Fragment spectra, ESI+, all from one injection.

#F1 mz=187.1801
187.179 | 999 (C10H23N2O+ (precursor))
170.154 | 208 (C10H20NO+ (loss of NH3))
86.097 | 179 (C5H12N+)
84.082 | 18 (C5H10N+)
127.086 | 17
171.163 | 15
180.998 | 13
103.098 | 12
123.083 | 12
123.109 | 12
145.020 | 12
169.044 | 11
105.021 | 10
157.081 | 10
Best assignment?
Ion C10H23N2O+, likely [M+H]+ of C10H22N2O; structure open. Class: Carboximidic acids and derivatives. Confidence 0.99. Retention time: 1.0 min.
Structure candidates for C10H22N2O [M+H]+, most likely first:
0.11 C5:0 Cadaverine, CCCCC(=O)NCCCCCN (in silico)
0.89 not listed

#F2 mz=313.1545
120.080 | 999 (C8H10N+)
313.152 | 192 (C18H21N2O3+ (precursor))
166.086 | 160 (C9H12NO2+)
121.084 | 103
86.096 | 101 (C5H12N+)
267.108 | 50
123.043 | 43 (C7H7O2+)
267.149 | 34
103.052 | 31
311.147 | 25
227.105 | 25
205.094 | 24
277.138 | 24
311.115 | 19
Best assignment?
[M+H]+ of C18H20N2O3: Phe-Phe, NC(Cc1ccccc1)C(=O)NC(Cc1ccccc1)C(=O)O, or an isomer much like it. Class: Carboxylic acids and derivatives. Confidence 0.92. Retention time: 2.5 min.
Structure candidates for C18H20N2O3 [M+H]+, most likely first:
0.92 Phe-Phe, NC(Cc1ccccc1)C(=O)NC(Cc1ccccc1)C(=O)O
0.08 not listed

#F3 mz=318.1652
159.075 | 999 (C6H11N2O3+)
141.066 | 948 (C6H9N2O2+)
86.097 | 903 (C5H12N+)
132.102 | 778 (C6H14NO2+)
201.123 | 631 (C9H17N2O3+)
84.044 | 562 (C4H6NO+)
187.069 | 498 (C7H11N2O4+)
244.137 | 331
243.133 | 314 (C11H19N2O4+ (loss of C2H5NO2))
116.070 | 297 (C5H10NO2+)
102.056 | 293
161.094 | 283 (C9H11N3+•)
158.091 | 239 (C6H12N3O2+)
85.028 | 218 (C4H5O2+)
What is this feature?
Ion C13H24N3O6+, likely [M+H]+ of C13H23N3O6; structure open. Confidence 0.98. Retention time: 0.7 min.
Structure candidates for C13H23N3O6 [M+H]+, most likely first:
0.12 Gly-Glu-Leu, CC(C)CC(NC(=O)C(CCC(=O)O)NC(=O)CN)C(=O)O
0.05 Gly-Glu-Ile, CCC(C)C(NC(=O)C(CCC(=O)O)NC(=O)CN)C(=O)O
0.83 not listed

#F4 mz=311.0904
251.069 | 999 (C16H11O3+ (loss of C2H4O2))
251.127 | 879
223.075 | 751 (C15H11O2+ (loss of C3H4O3))
237.090 | 480 (C16H13O2+ (loss of C2H2O3))
283.094 | 230 (C17H15O4+ (loss of CO))
265.083 | 223 (C17H13O3+ (loss of CH2O2))
252.074 | 203
168.101 | 190
147.043 | 175 (C9H7O2+)
252.131 | 162
126.093 | 158
293.072 | 154
224.078 | 151
269.080 | 134 (C16H13O4+ (loss of C2H2O))
What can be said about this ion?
Composition C18H15O5+; not identified further. Confidence 0.98. Retention time: 2.7 min.

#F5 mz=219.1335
132.101 | 999 (C6H14NO2+ (loss of C3H5NO2))
86.096 | 907 (C5H12N+)
219.133 | 902 (C9H19N2O4+ (precursor))
173.129 | 752 (C8H17N2O2+ (loss of CH2O2))
90.055 | 374 (C3H8NO2+)
184.097 | 250 (C9H14NO3+ (loss of H2O + NH3))
202.107 | 217 (C9H16NO4+ (loss of NH3))
85.065 | 176 (C5H9O+)
116.033 | 133 (C4H6NO3+)
87.100 | 131
120.081 | 127 (C8H10N+ (loss of CH9NO4))
201.125 | 123
124.075 | 117 (C7H10NO+ (loss of C2H9NO3))
142.085 | 107
Identity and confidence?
Ion C9H19N2O4+, likely [M+H]+ of C9H18N2O4; structure open. Class: Carboxylic acids and derivatives. Confidence 0.99. Retention time: 0.5 min.
Structure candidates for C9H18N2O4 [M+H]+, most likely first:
0.18 Serylleucine, CC(C)CC(NC(=O)C(N)CO)C(=O)O
0.05 Ser-Ile, CCC(C)C(NC(=O)C(N)CO)C(=O)O
0.03 CC(C)CC(NC(=O)C(O)CN)C(=O)O
0.74 not listed

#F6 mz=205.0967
188.070 | 999 (C11H10NO2+ (loss of NH3))
146.059 | 239 (C9H8NO+ (loss of C2H5NO))
144.080 | 116 (C10H10N+ (loss of CH3NO2))
118.065 | 107 (C8H8N+ (loss of C3H5NO2))
159.091 | 106 (C10H11N2+ (loss of CH2O2))
189.075 | 96
115.054 | 57 (C9H7+ (loss of C2H6N2O2))
205.100 | 40
170.058 | 34 (C11H8NO+ (loss of H2O + NH3))
132.082 | 32
142.064 | 29 (C10H8N+ (loss of CH5NO2))
143.074 | 25
147.064 | 24
120.081 | 22
What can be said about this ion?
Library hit: Tryptophan; C11H12N2O2; [M+H]+; NC(Cc1c[nH]c2ccccc12)C(=O)O. The isomer O=C(O)CNCc1c[nH]c2ccccc12 fits about as well. (Indoles and derivatives). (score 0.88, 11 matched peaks). Retention time: 0.9 min.

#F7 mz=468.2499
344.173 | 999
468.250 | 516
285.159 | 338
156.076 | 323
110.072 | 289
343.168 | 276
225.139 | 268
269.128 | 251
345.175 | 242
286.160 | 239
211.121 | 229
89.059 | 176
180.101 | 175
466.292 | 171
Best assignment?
No confident match or formula. Retention time: 2.7 min.

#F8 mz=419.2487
233.150 | 999 (C10H21N2O4+)
215.138 | 558 (C10H19N2O3+)
270.145 | 434 (C12H20N3O4+)
419.248 | 320 (C18H35N4O7+ (precursor))
320.182 | 272
383.229 | 181 (C18H31N4O5+ (loss of 2 H2O))
189.089 | 147 (C10H11N3O+•)
132.099 | 140
284.161 | 112
187.106 | 105 (C8H15N2O3+)
159.110 | 102
169.096 | 93 (C8H13N2O2+)
231.109 | 78
288.155 | 65 (C12H22N3O5+)
What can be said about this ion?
Ion C18H35N4O7+, likely [M+H]+ of C18H34N4O7; structure open. Class: Polypeptides. Confidence 0.97. Retention time: 1.7 min.
Structure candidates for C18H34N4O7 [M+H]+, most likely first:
0.07 CC(C)CC(NC(=O)C(NC(=O)C(CO)NC(=O)C(N)C(C)C)C(C)O)C(=O)O (in silico)
0.05 CCC(C)C(NC(=O)C(NC(=O)C(CO)NC(=O)C(N)C(C)C)C(C)O)C(=O)O (in silico)
0.88 not listed

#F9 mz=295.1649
136.075 | 999 (C8H10NO+)
295.167 | 397 (C15H23N2O4+ (precursor))
213.124 | 166 (C10H17N2O3+ (loss of C5H6O))
137.079 | 118
91.054 | 108 (C7H7+)
119.049 | 69 (C8H7O+)
86.096 | 61 (C5H12N+)
278.142 | 46
84.082 | 42
249.156 | 40
234.116 | 37
132.100 | 29
130.090 | 23
118.064 | 19
What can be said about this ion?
[M+H]+ of C15H22N2O4: H-Tyr-Leu-OH, CC(C)CC(NC(=O)C(N)Cc1ccc(O)cc1)C(=O)O, or an isomer much like it. Class: Carboxylic acids and derivatives. Confidence 0.91. Retention time: 1.9 min.
Structure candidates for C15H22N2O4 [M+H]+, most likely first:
0.39 H-Tyr-Leu-OH, CC(C)CC(NC(=O)C(N)Cc1ccc(O)cc1)C(=O)O
0.09 H-Tyr-Ile-OH, CCC(C)C(NC(=O)C(N)Cc1ccc(O)cc1)C(=O)O
0.52 not listed

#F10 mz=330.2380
171.149 | 999 (C9H19N2O+)
199.144 | 727 (C10H19N2O2+)
173.129 | 459 (C8H17N2O2+)
185.165 | 383 (C10H21N2O+)
86.097 | 359 (C5H12N+)
213.159 | 220 (C11H21N2O2+)
201.122 | 179 (C9H17N2O3+)
231.169 | 161 (C11H23N2O3+ (loss of C5H9NO))
110.070 | 141 (C5H8N3+)
200.145 | 139
172.151 | 133
269.107 | 118
214.097 | 115
130.063 | 91
Annotation?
Ion C16H32N3O4+, likely [M+H]+ of C16H31N3O4; structure open. Confidence 0.96. Retention time: 2.4 min.
Structure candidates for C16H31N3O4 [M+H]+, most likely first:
0.16 Val-Val-Ile, CCC(C)C(NC(=O)C(NC(=O)C(N)C(C)C)C(C)C)C(=O)O
0.12 Val-Val-Leu, CC(C)CC(NC(=O)C(NC(=O)C(N)C(C)C)C(C)C)C(=O)O
0.72 not listed

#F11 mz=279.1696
120.080 | 999 (C8H10N+)
279.169 | 217 (C15H23N2O3+ (precursor))
86.096 | 141 (C5H12N+)
121.083 | 105
233.164 | 43 (C14H21N2O+ (loss of CH2O2))
132.100 | 43 (C6H14NO2+)
166.086 | 36
103.053 | 24 (C8H7+)
87.099 | 11
Which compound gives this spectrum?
[M+H]+, C15H22N2O3, c1cccc(CC(N)C(=O)NC(CC(C)C)C(=O)O)c1, H-Phe-Leu-OH [level 2] Alternative with the same formula: Phenylalanylisoleucine (CCC(C)C(NC(=O)C(N)Cc1ccccc1)C(=O)O). (Organic acids and derivatives / Carboxylic acids and derivatives). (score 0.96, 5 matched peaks). Retention time: 2.5 min.

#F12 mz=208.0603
162.054 | 999 (C9H8NO2+ (loss of CH2O2))
190.050 | 258 (C10H8NO3+ (loss of H2O))
208.060 | 173 (C10H10NO4+ (precursor))
144.045 | 64 (C9H6NO+ (loss of CH2O2 + H2O))
163.060 | 47
196.053 | 37
191.057 | 30
134.069 | 22
148.039 | 20
163.035 | 16
129.101 | 14
193.025 | 13
177.858 | 13
178.103 | 12
Best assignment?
Ion C10H10NO4+, likely [M+H]+ of C10H9NO4; structure open. Confidence 0.97. Retention time: 1.5 min.
Structure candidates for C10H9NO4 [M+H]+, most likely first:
0.08 2-(6-hydroxy-2-oxo-1,3-dihydroindol-3-yl)acetic acid, O=C(O)CC1C(=O)Nc2cc(O)ccc21
0.07 2-(7-hydroxy-2-oxo-1,3-dihydroindol-3-yl)acetic acid, O=C(O)CC1C(=O)Nc2c(O)cccc21
0.05 2-(5-hydroxy-2-oxo-1,3-dihydroindol-3-yl)acetic acid, O=C(O)CC1C(=O)Nc2ccc(O)cc21 (in silico)
0.80 not listed

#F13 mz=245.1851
86.096 | 999 (C5H12N+)
245.187 | 411 (C12H25N2O3+ (precursor))
84.079 | 138
214.084 | 92
197.107 | 84
213.115 | 67
132.103 | 65
172.129 | 64
189.075 | 64
200.143 | 62
86.029 | 59
87.097 | 56
205.141 | 56
182.117 | 52 (C10H16NO2+ (loss of C2H9NO))
What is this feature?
Ion C12H25N2O3+, likely [M+H]+ of C12H24N2O3; structure open. Class: Carboxylic acids and derivatives. Confidence 0.91. Retention time: 2.1 min.
Structure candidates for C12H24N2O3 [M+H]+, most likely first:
0.10 Leucylleucine, CC(C)CC(N)C(=O)NC(CC(C)C)C(=O)O
0.06 H-Leu-Ile-OH, CCC(C)C(NC(=O)C(N)CC(C)C)C(=O)O
0.84 not listed

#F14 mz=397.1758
397.176 | 999 (C22H25N2O5+ (precursor))
351.171 | 919 (C21H23N2O3+ (loss of CH2O2))
190.087 | 299
272.128 | 245 (C16H18NO3+)
352.173 | 201
395.198 | 86
118.064 | 75 (C8H8N+)
271.121 | 59 (C19H15N2+)
304.172 | 49
180.101 | 41 (C10H14NO2+)
164.070 | 37 (C9H10NO2+)
303.169 | 33
131.072 | 33
144.078 | 31
Identity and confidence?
[M+H]+ of C22H24N2O5: Benazeprilat, O=C(O)CN1C(=O)C(NC(CCc2ccccc2)C(=O)O)CCc2ccccc21, or an isomer much like it. Class: Carboxylic acids and derivatives. Confidence 0.95. Retention time: 2.7 min.
Structure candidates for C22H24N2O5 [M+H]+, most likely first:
0.95 Benazeprilat, O=C(O)CN1C(=O)C(NC(CCc2ccccc2)C(=O)O)CCc2ccccc21
0.05 not listed

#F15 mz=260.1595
86.096 | 999 (C5H12N+)
84.044 | 810 (C4H6NO+)
243.134 | 799 (C11H19N2O4+ (loss of NH3))
132.101 | 704 (C6H14NO2+)
197.129 | 701 (C10H17N2O2+ (loss of CH5NO2))
242.149 | 559 (C11H20N3O3+ (loss of H2O))
143.116 | 270
129.063 | 168
84.081 | 143 (C5H10N+)
85.046 | 131
171.110 | 122
148.078 | 111
175.124 | 108
160.083 | 92
Annotation?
Ion C11H22N3O4+, likely [M+H]+ of C11H21N3O4; structure open. Class: Carboxylic acids and derivatives. Confidence 0.93. Retention time: 0.6 min.
Structure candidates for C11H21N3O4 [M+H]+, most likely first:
0.13 Gln-Ile, CCC(C)C(NC(=O)C(N)CCC(N)=O)C(=O)O
0.04 Gln-Leu, CC(C)CC(NC(=O)C(N)CCC(N)=O)C(=O)O
0.83 not listed

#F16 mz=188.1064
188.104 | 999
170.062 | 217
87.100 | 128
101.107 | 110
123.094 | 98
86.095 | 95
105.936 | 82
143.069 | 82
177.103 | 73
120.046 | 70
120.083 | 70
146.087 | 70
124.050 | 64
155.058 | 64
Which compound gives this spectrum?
No annotation. Retention time: 1.6 min.

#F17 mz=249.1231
232.097 | 999 (C13H14NO3+ (loss of NH3))
144.079 | 706 (C10H10N+)
168.081 | 519 (C12H10N+ (loss of CH7NO3))
249.126 | 440
120.080 | 431 (C8H10N+)
172.074 | 373 (C11H10NO+ (loss of C2H7NO2))
214.084 | 360
130.061 | 346
158.098 | 311
188.071 | 293 (C11H10NO2+ (loss of C2H7NO))
231.114 | 280
178.086 | 249 (C10H12NO2+ (loss of C3H5NO))
102.055 | 240 (C4H8NO2+)
233.100 | 235
Which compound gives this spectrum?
Tentative composition C13H17N2O3+. Confidence 0.86. Retention time: 1.0 min.

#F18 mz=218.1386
172.132 | 999 (C9H18NO2+ (loss of CH2O2))
154.123 | 845 (C9H16NO+ (loss of CH2O2 + H2O))
218.139 | 578 (C10H20NO4+ (precursor))
200.127 | 187 (C10H18NO3+ (loss of H2O))
109.100 | 170 (C8H13+)
111.109 | 134
151.059 | 124
136.070 | 114
154.032 | 114
84.956 | 104
113.100 | 97
150.029 | 97
146.058 | 90
142.066 | 84
Annotation?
Composition C10H20NO4+; not identified further. Class: Carboxylic acids and derivatives. Confidence 0.99. Retention time: 1.0 min.

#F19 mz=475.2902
229.154 | 999 (C11H21N2O3+)
219.148 | 131 (C13H19N2O+)
120.080 | 102 (C8H10N+)
230.155 | 100
247.142 | 52 (C14H19N2O2+)
86.096 | 40 (C5H12N+)
376.220 | 38
213.161 | 28
185.163 | 27
263.139 | 27
265.153 | 24
473.214 | 20
231.162 | 17
473.266 | 14
Best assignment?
Ion C25H39N4O5+, likely [M+H]+ of C25H38N4O5; structure open. Confidence 0.98. Retention time: 2.7 min.
Structure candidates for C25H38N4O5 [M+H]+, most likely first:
0.12 CCC(C)C(NC(=O)C1CCCN1C(=O)C(Cc1ccccc1)NC(=O)C(N)C(C)C)C(=O)O (in silico)
0.05 CC(C)CC(NC(=O)C1CCCN1C(=O)C(Cc1ccccc1)NC(=O)C(N)C(C)C)C(=O)O (in silico)
0.83 not listed

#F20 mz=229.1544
229.153 | 999 (C11H21N2O3+ (precursor))
116.071 | 617 (C5H10NO2+)
86.096 | 386 (C5H12N+)
182.091 | 44
129.102 | 34 (C6H13N2O+)
117.072 | 34
171.100 | 30
171.146 | 25
182.129 | 24
147.117 | 23
226.118 | 23
213.155 | 22
173.120 | 21
120.044 | 20
What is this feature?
Ion C11H21N2O3+, likely [M+H]+ of C11H20N2O3; structure open. Class: Carboxylic acids and derivatives. Confidence 0.95. Retention time: 1.0 min.
Structure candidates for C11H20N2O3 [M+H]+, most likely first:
0.18 H-Ile-Pro-OH, CCC(C)C(N)C(=O)N1CCCC1C(=O)O
0.14 Leucylproline, CC(C)CC(N)C(=O)N1CCCC1C(=O)O
0.68 not listed

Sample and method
Source: Homo sapiens
Acquired on: maXis
Clinical group: healthy
Extract: methanol-water (1:1)
Material: feces
Method: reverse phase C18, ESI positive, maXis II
Project: twin study
Tags: fecal, NAFLD, twins
Accession: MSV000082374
